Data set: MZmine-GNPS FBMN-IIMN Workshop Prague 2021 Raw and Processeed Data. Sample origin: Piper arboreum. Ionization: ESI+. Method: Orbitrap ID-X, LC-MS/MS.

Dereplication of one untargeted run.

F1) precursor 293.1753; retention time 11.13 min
57.0698 0.62 (C4H9+), 87.0075 0.04 (C3H3O3+), 135.0439 0.04 (C8H7O2+), 147.0805 0.02, 163.1115 0.22 (C11H15O+), 175.0753 0.04,
191.1064 0.02, 203.1428 0.33 (C14H19O+ (loss of C3H6O3)), 209.1170 0.03, 219.1742 1.00 (C15H23O+ (loss of C2H2O3))
-> Ion C17H25O4+, likely [M+H]+ of C17H24O4; structure open.
Possible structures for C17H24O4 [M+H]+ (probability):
3-(3,5-ditert-butyl-4-hydroxyphenyl)-2-oxopropanoic acid, CC(C)(C)c1cc(CC(=O)C(=O)O)cc(C(C)(C)C)c1O, p=48%
none of these, p=52%

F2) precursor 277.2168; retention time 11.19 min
57.0696 0.07 (C4H9+), 67.0538 0.27 (C5H7+), 69.0695 0.12 (C5H9+), 79.0538 0.64 (C6H7+), 81.0694 0.26 (C6H9+), 83.0851 0.03,
91.0538 0.24 (C7H7+), 93.0694 1.00 (C7H9+), 95.0487 0.07 (C6H7O+), 95.0851 0.21 (C7H11+), 105.0694 0.13 (C8H9+), 107.0851 0.41 (C8H11+),
109.1009 0.07 (C8H13+), 117.0691 0.03, 119.0851 0.10 (C9H11+), 121.1007 0.23 (C9H13+), 131.0848 0.03, 133.1007 0.08 (C10H13+),
135.1164 0.22 (C10H15+), 147.0440 0.06, 147.1165 0.04, 149.1316 0.06 (C11H17+)
-> The ion is C18H29O2+.

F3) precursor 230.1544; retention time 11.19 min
54.0338 0.04, 55.0176 0.06 (C3H3O+), 57.0697 0.08 (C4H9+), 58.0649 0.99 (C3H8N+), 62.0598 0.11 (C2H8NO+), 67.0414 0.05,
67.0540 0.14 (C5H7+), 79.0540 0.09 (C6H7+), 81.0696 0.18 (C6H9+), 82.0284 0.21 (C4H4NO+), 82.0647 0.29 (C5H8N+), 84.0804 0.20 (C5H10N+),
91.0539 1.00 (C7H7+), 95.0488 0.04, 105.0696 0.08 (C8H9+), 107.0488 0.21 (C7H7O+), 110.0597 0.38 (C6H8NO+), 117.0697 0.11 (C9H9+),
119.0852 0.59 (C9H11+), 132.0567 0.07, 147.0802 0.18 (C10H11O+ (loss of C5H9N)), 149.0833 0.32 (C9H11NO+•)
-> The ion is C15H20NO+.
Possible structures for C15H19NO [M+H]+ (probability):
2,4,6,8-Decatetraenoic acid dehydropiperidide, CC=CC=CC=CC=CC(=O)N1C=CCCC1, p=33%
none of these, p=67%

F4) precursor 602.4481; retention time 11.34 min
75.0646 0.03, 85.1008 0.11 (C6H13+), 87.0439 0.06 (C4H7O2+), 89.0592 1.00 (C4H9O2+), 111.9073 0.04, 117.0902 0.04,
119.9658 0.03, 133.0856 0.27 (C6H13O3+), 163.8831 0.04, 164.0140 0.04
-> Ion C29H64NO11+, likely [M+NH4]+ of C29H60O11; structure open.
Possible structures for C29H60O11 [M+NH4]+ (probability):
CCCCCCCCCOCCOCCOCCOCCOCCOCCOCCOCCOCCOCCO, p=18%
CCCCCCCC(C)OCCOCCOCCOCCOCCOCCOCCOCCOCCOCCO (in silico), p=3%
none of these, p=79%

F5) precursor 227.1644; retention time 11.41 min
55.0540 0.43 (C4H7+), 57.0696 0.24 (C4H9+), 67.0538 0.08 (C5H7+), 79.0538 0.06 (C6H7+), 81.0695 0.10 (C6H9+), 83.0488 0.14 (C5H7O+),
91.0538 0.06 (C7H7+), 93.0695 0.23 (C7H9+), 95.0851 0.17 (C7H11+), 97.0644 0.11 (C6H9O+), 105.0695 0.06 (C8H9+), 107.0851 0.29 (C8H11+),
109.0643 0.06 (C7H9O+), 111.0436 1.00 (C6H7O2+), 111.0800 0.08 (C7H11O+), 121.0642 0.04 (C8H9O+), 125.0593 0.46 (C7H9O2+), 135.0800 0.17,
135.1164 0.13 (C10H15+ (loss of C3H8O3)), 145.1009 0.14 (C11H13+ (loss of C2H10O3)), 163.1112 0.06 (C11H15O+ (loss of C2H8O2)), 181.1220 0.07 (C11H17O2+ (loss of C2H6O))
-> Ion C13H23O3+, likely [M+H]+ of C13H22O3; structure open.

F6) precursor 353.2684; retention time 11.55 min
67.0541 0.80 (C5H7+), 69.0698 0.11 (C5H9+), 79.0541 0.34 (C6H7+), 81.0698 1.00 (C6H9+), 91.0541 0.16 (C7H7+), 93.0698 0.55 (C7H9+),
95.0854 0.80 (C7H11+), 105.0698 0.15 (C8H9+), 107.0854 0.39 (C8H11+), 109.1011 0.43 (C8H13+), 119.0855 0.16 (C9H11+), 121.1012 0.40 (C9H13+),
123.1168 0.19 (C9H15+), 131.0855 0.22 (C10H11+), 133.1012 0.17 (C10H13+), 135.1168 0.34 (C10H15+), 145.1012 0.17 (C11H13+), 147.1169 0.12 (C11H15+),
149.1326 0.21 (C11H17+), 159.1169 0.13 (C12H15+), 173.1326 0.14 (C13H17+), 261.2216 0.14
-> [M+H]+ of MG 18:3, C21H36O4.

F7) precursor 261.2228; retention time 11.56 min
55.0540 0.21 (C4H7+), 67.0539 0.58 (C5H7+), 69.0695 0.16 (C5H9+), 79.0539 0.66 (C6H7+), 81.0695 0.70 (C6H9+), 91.0538 0.34 (C7H7+),
93.0695 1.00 (C7H9+), 95.0851 0.56 (C7H11+), 105.0694 0.25 (C8H9+), 107.0851 0.63 (C8H11+), 109.1008 0.20 (C8H13+), 119.0852 0.24 (C9H11+),
121.1008 0.57 (C9H13+), 131.0852 0.18 (C10H11+), 133.1008 0.19 (C10H13+), 135.1165 0.33 (C10H15+), 145.1009 0.17 (C11H13+), 147.1164 0.13 (C11H15+),
149.1321 0.27 (C11H17+), 159.1163 0.10 (C12H15+), 161.1320 0.14 (C12H17+), 163.1479 0.19 (C12H19+ (loss of C6H10O))
-> The ion is C18H29O+.

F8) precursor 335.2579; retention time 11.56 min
67.0538 0.87 (C5H7+), 69.0695 0.18 (C5H9+), 79.0538 0.39 (C6H7+), 81.0694 1.00 (C6H9+), 83.0850 0.08 (C6H11+), 91.0538 0.18 (C7H7+),
93.0694 0.55 (C7H9+), 95.0851 0.85 (C7H11+), 105.0694 0.17 (C8H9+), 107.0851 0.37 (C8H11+), 109.1007 0.38 (C8H13+), 117.0695 0.06 (C9H9+),
119.0851 0.16 (C9H11+), 121.1007 0.33 (C9H13+), 123.1163 0.11 (C9H15+), 131.0851 0.13 (C10H11+), 133.1007 0.14 (C10H13+), 135.1164 0.28 (C10H15+),
145.1007 0.09 (C11H13+), 147.1164 0.09 (C11H15+), 149.1321 0.17 (C11H17+), 161.1319 0.08 (C12H17+)
-> The ion is C21H35O3+.

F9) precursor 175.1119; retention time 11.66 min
55.0178 0.08 (C3H3O+), 79.0538 0.34 (C6H7+ (loss of C6H8O)), 81.0697 0.08 (C6H9+ (loss of C6H6O)), 84.9595 0.08, 91.0537 0.48 (C7H7+ (loss of C5H8O)), 92.9031 0.89,
95.0488 0.11 (C6H7O+ (loss of C6H8)), 98.9610 0.14, 103.0538 0.09 (C8H7+ (loss of C4H8O)), 105.0694 1.00 (C8H9+ (loss of C4H6O)), 107.0489 0.14 (C7H7O+ (loss of C5H8)), 110.9135 0.09,
116.9714 0.22, 117.0687 0.09 (C9H9+ (loss of C3H6O)), 119.0691 0.08, 119.0849 0.26 (C9H11+ (loss of C3H4O)), 133.0642 0.35 (C9H9O+ (loss of C3H6)), 133.0833 0.08,
133.1011 0.13 (C10H13+ (loss of C2H2O)), 133.9295 0.23, 146.0831 0.14, 151.9409 0.13
-> The ion is C12H15O+.

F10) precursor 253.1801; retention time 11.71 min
55.0176 0.24 (C3H3O+), 55.0540 0.31 (C4H7+), 57.0696 0.18 (C4H9+), 67.0539 0.16 (C5H7+), 69.0695 0.17 (C5H9+), 81.0695 0.35 (C6H9+),
93.0695 0.17 (C7H9+), 95.0851 0.61 (C7H11+), 105.0694 0.21 (C8H9+), 107.0851 0.25 (C8H11+), 109.0644 0.16 (C7H9O+), 109.1007 0.75 (C8H13+),
119.0852 0.65 (C9H11+), 121.1007 0.37 (C9H13+), 123.0800 1.00 (C8H11O+), 123.1164 0.41 (C9H15+), 133.1007 0.62 (C10H13+), 137.0957 0.39 (C9H13O+),
147.1162 0.16 (C11H15+), 175.1479 0.42 (C13H19+ (loss of C2H6O3)), 193.1582 0.13 (C13H21O+ (loss of C2H4O2)), 207.1741 0.55 (C14H23O+ (loss of CH2O2))
-> Ion C15H25O3+, likely [M+H]+ of C15H24O3; structure open.

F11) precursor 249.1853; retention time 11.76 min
57.0696 1.00 (C4H9+), 118.0773 0.07, 137.0594 0.31 (C8H9O2+), 145.1007 0.02, 150.0672 0.03, 160.1240 0.02,
175.1118 0.03, 193.1221 0.42 (C12H17O2+ (loss of C4H8)), 249.1850 0.04 (precursor)
-> The ion is C16H25O2+.

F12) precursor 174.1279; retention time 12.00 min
55.9341 0.21, 56.9346 0.05, 57.0697 0.11 (C4H9+), 58.0650 0.05 (C3H8N+), 86.0593 0.07, 91.0538 0.21 (C7H7+ (loss of C5H9N)),
102.9897 0.05, 106.0646 0.28 (C7H8N+ (loss of C5H8)), 117.0568 0.22 (C8H7N+•), 118.0647 0.61 (C8H8N+ (loss of C4H8)), 122.0181 0.06, 130.0647 0.15 (C9H8N+ (loss of C3H8)),
130.9666 0.07, 131.0727 0.12 (C9H9N+•), 132.0803 1.00 (C9H10N+ (loss of C3H6)), 144.0804 0.43 (C10H10N+ (loss of C2H6)), 145.0881 0.31 (C10H11N+•), 146.0957 0.08 (C10H12N+ (loss of C2H4)),
158.0959 0.20 (C11H12N+ (loss of CH4)), 159.1039 0.21 (C11H13N+•), 174.1274 0.33 (precursor)
-> Ion C12H16N+, likely [M+H]+ of C12H15N; structure open.
Possible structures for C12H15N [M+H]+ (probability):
2,2,4-Trimethyl-1,2-dihydroquinoline, CC1=CC(C)(C)Nc2ccccc21, p=45%
2,2,3-trimethyl-1H-quinoline, CC1=Cc2ccccc2NC1(C)C, p=6%
none of these, p=49%

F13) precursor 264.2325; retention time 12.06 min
55.0540 0.04 (C4H7+), 60.0441 0.81 (C2H6NO+), 67.0539 0.03, 69.0696 0.07 (C5H9+), 79.0539 0.05 (C6H7+), 81.0695 0.39 (C6H9+),
91.0539 0.02, 93.0695 0.32 (C7H9+), 95.0852 0.14 (C7H11+), 107.0852 0.16 (C8H11+), 109.1009 0.11 (C8H13+), 121.1008 1.00 (C9H13+),
123.1165 0.05 (C9H15+), 135.1166 0.07 (C10H15+), 149.1323 0.19 (C11H17+)
-> The ion is C17H30NO+.
Possible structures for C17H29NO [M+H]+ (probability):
CC(=O)NC1(C)CCC(C(C)=CC=CC(C)C)CC1, p=16%
CC(=O)NC(C)(CCC=C(C)C)C1CC=C(C)CC1 (in silico), p=6%
CC(=O)NC12CCCC(C)(CCC3C1CC3(C)C)C2, p=4%
none of these, p=74%

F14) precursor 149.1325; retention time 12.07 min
53.0383 0.04 (C4H5+ (loss of C7H12)), 55.0540 0.26 (C4H7+ (loss of C7H10)), 57.9346 0.06, 65.0382 0.68 (C5H5+ (loss of C6H12)), 67.0538 0.09 (C5H7+ (loss of C6H10)), 69.0694 0.19 (C5H9+ (loss of C6H8)),
71.9290 0.07, 77.0381 0.08 (C6H5+ (loss of C5H12)), 79.0538 0.43 (C6H7+ (loss of C5H10)), 81.0694 0.41 (C6H9+ (loss of C5H8)), 91.0538 0.43 (C7H7+ (loss of C4H10)), 93.0331 0.10,
93.0694 1.00 (C7H9+ (loss of C4H8)), 95.0487 0.27, 95.0853 0.05 (C7H11+ (loss of C4H6)), 105.0693 0.18 (C8H9+ (loss of C3H8)), 107.0851 0.37 (C8H11+ (loss of C3H6)), 111.0438 0.11,
119.0855 0.05 (C9H11+ (loss of C2H6)), 121.0279 0.23, 121.0382 0.05, 121.1006 0.09 (C9H13+ (loss of C2H4))
-> The ion is C11H17+.

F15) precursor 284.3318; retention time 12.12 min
57.0695 0.18 (C4H9+), 58.0647 0.06 (C3H8N+), 60.0804 0.91 (C3H10N+), 71.0850 0.07 (C5H11+), 76.8762 0.03, 85.1005 0.03,
98.9615 0.03, 113.9636 0.06, 116.9721 0.02, 231.8396 0.02, 263.0450 0.02, 284.3311 1.00 (precursor)
-> Ion C19H42N+, likely [M]+ of C19H42N; structure open. Class: Organonitrogen compounds.
Possible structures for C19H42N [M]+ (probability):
cetrimonium, CCCCCCCCCCCCCCCC[N+](C)(C)C, p=17%
none of these, p=83%

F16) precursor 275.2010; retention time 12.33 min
67.0539 0.31 (C5H7+), 69.0696 0.12 (C5H9+), 79.0539 0.32 (C6H7+), 81.0333 0.08 (C5H5O+), 81.0696 1.00 (C6H9+), 91.0539 0.31 (C7H7+),
93.0695 0.23 (C7H9+), 95.0489 0.12 (C6H7O+), 95.0853 0.19 (C7H11+), 105.0696 0.36 (C8H9+), 107.0488 0.11 (C7H7O+), 107.0851 0.15 (C8H11+),
109.0645 0.18 (C7H9O+), 117.0696 0.08 (C9H9+), 119.0853 0.25 (C9H11+), 121.0648 0.08 (C8H9O+), 121.1011 0.09 (C9H13+), 123.0802 0.07 (C8H11O+),
131.0852 0.15 (C10H11+), 133.1009 0.17 (C10H13+), 145.1010 0.09 (C11H13+), 147.1165 0.10 (C11H15+)
-> The ion is C18H27O2+.

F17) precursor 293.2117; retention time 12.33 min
67.0539 0.20 (C5H7+), 69.0695 0.09 (C5H9+), 79.0539 0.23 (C6H7+), 81.0331 0.06 (C5H5O+), 81.0695 1.00 (C6H9+), 83.0851 0.07 (C6H11+),
91.0538 0.14 (C7H7+), 93.0695 0.16 (C7H9+), 95.0488 0.11 (C6H7O+), 95.0851 0.12 (C7H11+), 105.0694 0.14 (C8H9+), 107.0487 0.07 (C7H7O+),
107.0852 0.10 (C8H11+), 109.0644 0.23 (C7H9O+), 109.1009 0.06 (C8H13+), 119.0852 0.12 (C9H11+), 121.1008 0.11 (C9H13+), 123.0801 0.07 (C8H11O+),
131.0852 0.06 (C10H11+), 133.1008 0.10 (C10H13+), 145.1009 0.07 (C11H13+), 149.0230 0.12
-> The ion is C18H29O3+.

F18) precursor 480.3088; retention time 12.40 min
69.0695 0.32 (C5H9+), 79.0538 0.07 (C6H7+), 81.0694 0.29 (C6H9+), 83.0850 0.21 (C6H11+), 93.0696 0.06 (C7H9+), 94.9647 0.05,
95.0852 0.30 (C7H11+), 97.1007 0.25 (C7H13+), 107.0851 0.08 (C8H11+), 109.1004 0.20 (C8H13+), 121.1006 0.22 (C9H13+), 135.1163 0.21 (C10H15+),
141.8654 0.06, 149.1324 0.09 (C11H17+), 211.1362 0.06, 222.1911 0.07, 265.2514 0.08 (C18H33O+), 308.2948 0.07 (C20H38NO+),
339.2885 1.00 (C21H39O3+)
-> [M+H]+ of LPE 18:1, C23H46NO7P (rule-based lipid annotation).

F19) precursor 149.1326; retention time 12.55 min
55.0540 0.08 (C4H7+ (loss of C7H10)), 65.0382 1.00 (C5H5+ (loss of C6H12)), 67.0539 0.03, 69.0695 0.06 (C5H9+ (loss of C6H8)), 77.0383 0.02, 79.0538 0.16 (C6H7+ (loss of C5H10)),
81.0695 0.06 (C6H9+ (loss of C5H8)), 91.0538 0.24 (C7H7+ (loss of C4H10)), 93.0331 0.16, 93.0695 0.21 (C7H9+ (loss of C4H8)), 95.0487 0.10, 105.0694 0.09 (C8H9+ (loss of C3H8)),
107.0851 0.13 (C8H11+ (loss of C3H6)), 109.0644 0.03, 111.0436 0.18, 121.0280 0.34, 121.0391 0.08, 121.1009 0.03
-> The ion is C11H17+.

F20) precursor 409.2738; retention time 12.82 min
81.0694 0.25 (C6H9+), 91.0537 0.21 (C7H7+), 93.0694 0.36 (C7H9+), 95.0487 0.51 (C6H7O+), 95.0852 0.22 (C7H11+), 105.0694 1.00 (C8H9+),
107.0851 0.22 (C8H11+), 119.0852 0.64 (C9H11+), 121.1007 0.14 (C9H13+), 131.0851 0.18 (C10H11+), 133.1008 0.19 (C10H13+), 135.0802 0.13 (C9H11O+),
145.1009 0.43 (C11H13+), 147.0799 0.19 (C10H11O+), 147.1164 0.60 (C11H15+), 149.0958 0.13 (C10H13O+), 151.0752 0.17 (C9H11O2+), 157.1006 0.26 (C12H13+),
159.1163 0.16 (C12H15+), 165.0908 0.33 (C10H13O2+), 183.1167 0.13 (C14H15+), 203.1428 0.13 (C14H19O+)
-> Ion C27H37O3+, likely [M+H]+ of C27H36O3; structure open.
Possible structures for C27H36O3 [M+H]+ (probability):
Apo-10'-violaxanthal, CC(C=CC=O)=CC=CC=C(C)C=CC=C(C)C=CC12OC1(C)CC(O)CC2(C)C, p=23%
CC(C=CC=O)=CC=CC=C(C)C=CC=C(C)C1C=C2C(C)(C)CC(O)CC2(C)O1 (in silico), p=5%
CC(=O)CCCC(C)(C)C(=O)C=CC(C)=CC=CC(C)=CC=CC=C(C)C=CC=O, p=3%
none of these, p=69%

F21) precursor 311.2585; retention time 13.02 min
67.0538 0.13 (C5H7+), 69.0695 1.00 (C5H9+), 71.0851 0.13 (C5H11+), 79.0539 0.08 (C6H7+), 81.0695 0.16 (C6H9+), 83.0851 0.70 (C6H11+),
85.1006 0.04, 93.0694 0.12 (C7H9+), 95.0851 0.13 (C7H11+), 97.0644 0.09 (C6H9O+), 97.1007 0.40 (C7H13+), 107.0851 0.08 (C8H11+),
109.1006 0.05 (C8H13+), 111.0800 0.03, 111.1164 0.05 (C8H15+), 121.1008 0.08 (C9H13+), 123.1164 0.02, 125.0958 0.02,
135.1164 0.06 (C10H15+)
-> The ion is C19H35O3+.

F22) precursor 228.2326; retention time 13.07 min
55.0542 0.15 (C4H7+), 55.9343 0.09, 57.0698 0.79 (C4H9+), 67.0541 0.05 (C5H7+), 69.0697 0.12 (C5H9+), 71.0490 0.04 (C4H7O+),
71.0854 0.13 (C5H11+), 74.0599 0.30 (C3H8NO+), 81.0697 0.04 (C6H9+), 83.0853 0.06 (C6H11+), 88.0755 1.00 (C4H10NO+), 90.9476 0.04,
95.0854 0.06 (C7H11+), 100.0756 0.04, 100.9566 0.11, 101.9645 0.08, 102.0912 0.51 (C5H12NO+), 116.1069 0.13 (C6H14NO+),
118.9673 0.08, 119.9751 0.14, 130.1226 0.05 (C7H16NO+ (loss of C7H14)), 228.2325 0.30 (precursor)
-> [M+H]+ of C14H29NO: Tetradecanamide, CCCCCCCCCCCCCC(N)=O, or an isomer much like it.
Possible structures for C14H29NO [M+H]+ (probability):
Tetradecanamide, CCCCCCCCCCCCCC(N)=O, p=91%
none of these, p=9%

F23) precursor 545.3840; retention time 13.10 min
79.0544 0.78 (C6H7+), 81.0336 0.96 (C5H5O+), 81.0700 0.92 (C6H9+), 83.0857 0.58 (C6H11+), 85.0286 0.34 (C4H5O2+), 91.0544 0.53 (C7H7+),
93.0701 1.00 (C7H9+), 95.0494 0.47 (C6H7O+), 95.0857 0.70 (C7H11+), 105.0702 0.48 (C8H9+), 107.0858 0.47 (C8H11+), 109.1015 0.35 (C8H13+),
119.0860 0.45 (C9H11+), 121.1016 0.62 (C9H13+), 131.0861 0.37, 133.1017 0.43 (C10H13+), 135.1174 0.32, 147.1174 0.42,
157.1017 0.42, 175.1127 0.42, 193.1234 0.62, 211.1340 0.36
-> The ion is C33H53O6+.

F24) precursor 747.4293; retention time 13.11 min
83.0852 0.03, 85.0282 0.06 (C4H5O2+), 93.0695 0.03, 95.0854 0.06 (C7H11+), 97.0282 0.07 (C5H5O2+), 107.0852 0.03,
109.1011 0.02, 135.1165 0.03, 185.0430 0.02, 243.0831 0.07 (C9H16NaO6+), 251.1251 0.10 (C12H20NaO4+), 261.2220 0.03,
269.1216 0.02, 312.7976 0.02, 335.2573 0.11 (C21H35O3+), 337.0186 0.02, 469.2032 0.51, 519.2913 1.00,
585.3758 0.04, 747.4252 0.71 (precursor)
-> Ion C39H64NaO12+, likely [M+Na]+ of C39H64O12; structure open.

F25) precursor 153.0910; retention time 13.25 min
55.0176 0.15 (C3H3O+ (loss of C6H10O)), 55.0540 0.46 (C4H7+ (loss of C5H6O2)), 57.0333 0.12 (C3H5O+ (loss of C6H8O)), 67.0538 0.20 (C5H7+ (loss of C4H6O2)), 69.0696 0.09 (C5H9+ (loss of C4H4O2)), 70.9414 0.85,
79.0538 1.00 (C6H7+ (loss of C3H6O2)), 81.0695 0.47 (C6H9+ (loss of C3H4O2)), 88.9520 0.49, 89.0015 0.53, 91.0539 0.34 (C7H7+ (loss of C2H6O2)), 93.0695 0.29 (C7H9+ (loss of C2H4O2)),
95.0487 0.13 (C6H7O+ (loss of C3H6O)), 98.0069 0.14, 102.0217 0.10, 107.0006 0.09, 107.0853 0.12 (C8H11+ (loss of CH2O2)), 109.0646 0.14 (C7H9O+ (loss of C2H4O)),
111.0803 0.10 (C7H11O+ (loss of C2H2O)), 111.9681 0.18, 117.9592 0.26, 135.9698 0.15
-> The ion is C9H13O2+.
